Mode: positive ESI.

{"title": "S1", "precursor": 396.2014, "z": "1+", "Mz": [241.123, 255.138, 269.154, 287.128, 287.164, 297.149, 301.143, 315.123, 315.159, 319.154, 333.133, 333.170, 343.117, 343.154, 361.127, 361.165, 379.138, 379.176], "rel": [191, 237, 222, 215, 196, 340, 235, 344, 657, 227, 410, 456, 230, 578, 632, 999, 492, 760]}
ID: C20H30NO7+; most likely C20H26O7 as [M+NH4]+. No structure assigned. Estimated probability 0.99. Eluted at 5.9 min.
Fragment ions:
- 255.138 C17H19O2+
- 269.154 C18H21O2+
- 287.128 C17H19O4+
- 287.164 C18H23O3+
- 297.149 C19H21O3+
- 315.159 C19H23O4+
- 319.154 C18H23O5+
- 333.170 C19H25O5+
- 343.154 C20H23O5+
- 361.165 C20H25O6+
- 379.176 C20H27O7+

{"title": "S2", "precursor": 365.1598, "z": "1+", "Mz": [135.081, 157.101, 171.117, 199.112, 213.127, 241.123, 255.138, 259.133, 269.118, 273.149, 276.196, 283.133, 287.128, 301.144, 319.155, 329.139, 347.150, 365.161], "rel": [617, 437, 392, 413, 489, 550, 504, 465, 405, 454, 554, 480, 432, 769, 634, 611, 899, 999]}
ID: Ion formula C19H25O7+; adduct and structure open. Estimated probability 1.00. Eluted at 5.9 min.
Fragment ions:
- 135.081 C9H11O+
- 157.101 C12H13+
- 171.117 C13H15+
- 199.112 C14H15O+
- 213.127 C15H17O+
- 241.123 C16H17O2+
- 255.138 C17H19O2+
- 269.118 C17H17O3+
- 273.149 C17H21O3+
- 283.133 C18H19O3+
- 287.128 C17H19O4+
- 301.144 C18H21O4+
- 319.155 C18H23O5+
- 329.139 C19H21O5+
- 347.150 C19H23O6+
- 365.161 C19H25O7+ precursor

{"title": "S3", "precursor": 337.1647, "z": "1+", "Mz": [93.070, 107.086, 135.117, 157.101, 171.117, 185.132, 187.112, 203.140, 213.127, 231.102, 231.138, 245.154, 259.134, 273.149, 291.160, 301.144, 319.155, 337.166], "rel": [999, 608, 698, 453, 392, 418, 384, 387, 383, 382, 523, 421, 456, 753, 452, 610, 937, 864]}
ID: C18H25O6+; most likely C18H24O6 as [M+H]+. No structure assigned. Estimated probability 0.95. Eluted at 5.9 min.
Structure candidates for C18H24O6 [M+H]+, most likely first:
- 0.10 Dihydrotetrodecamycin, CC1OC(=O)C2=C1OC1C(O)C3(O)CCCCC3C(C)(C2=O)C1C
- 0.04 CCCC1C2=C(CCC3=C(CC1CC)C(=O)OC3O)C(O)OC2=O
- 0.03 CC1C2OC(=O)C3C(=O)C(C)(O)OC2C2CCCCC2C1(C)C3=O
- 0.83 not listed
Fragment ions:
- 93.070 C7H9+
- 107.086 C8H11+
- 135.117 C10H15+
- 157.101 C12H13+
- 171.117 C13H15+
- 185.132 C14H17+
- 187.112 C13H15O+
- 231.102 C14H15O3+
- 245.154 C16H21O2+
- 259.134 C16H19O3+
- 273.149 C17H21O3+
- 291.160 C17H23O4+
- 301.144 C18H21O4+
- 319.155 C18H23O5+
- 337.166 C18H25O6+ precursor

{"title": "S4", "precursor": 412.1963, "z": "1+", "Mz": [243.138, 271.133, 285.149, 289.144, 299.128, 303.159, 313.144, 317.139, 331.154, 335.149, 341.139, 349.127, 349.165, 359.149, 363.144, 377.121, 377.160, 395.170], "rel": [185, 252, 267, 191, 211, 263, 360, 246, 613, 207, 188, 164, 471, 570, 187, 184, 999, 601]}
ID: C20H30NO8+; most likely C20H26O8 as [M+NH4]+. No structure assigned. Estimated probability 0.98. Eluted at 5.9 min.
Fragment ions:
- 243.138 C16H19O2+
- 271.133 C17H19O3+
- 285.149 C18H21O3+
- 289.144 C17H21O4+
- 299.128 C18H19O4+
- 335.149 C18H23O6+
- 349.165 C19H25O6+
- 363.144 C19H23O7+
- 377.160 C20H25O7+
- 395.170 C20H27O8+

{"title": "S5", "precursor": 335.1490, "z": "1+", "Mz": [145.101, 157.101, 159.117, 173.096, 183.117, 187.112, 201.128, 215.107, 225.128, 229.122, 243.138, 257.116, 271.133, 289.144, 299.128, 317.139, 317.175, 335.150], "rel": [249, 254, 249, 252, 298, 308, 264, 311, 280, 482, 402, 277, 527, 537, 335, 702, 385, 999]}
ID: Ion formula C18H23O6+; adduct and structure open. Estimated probability 1.00. Eluted at 5.9 min.
Fragment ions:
- 157.101 C12H13+
- 159.117 C12H15+
- 173.096 C12H13O+
- 183.117 C14H15+
- 187.112 C13H15O+
- 201.128 C14H17O+
- 215.107 C14H15O2+
- 225.128 C16H17O+
- 243.138 C16H19O2+
- 271.133 C17H19O3+
- 289.144 C17H21O4+
- 299.128 C18H19O4+
- 317.139 C18H21O5+
- 335.150 C18H23O6+ precursor

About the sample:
Instrument: Q Exactive
Preparation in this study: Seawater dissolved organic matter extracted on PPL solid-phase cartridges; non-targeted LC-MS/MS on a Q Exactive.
Sample: run type: pooled QC
Title: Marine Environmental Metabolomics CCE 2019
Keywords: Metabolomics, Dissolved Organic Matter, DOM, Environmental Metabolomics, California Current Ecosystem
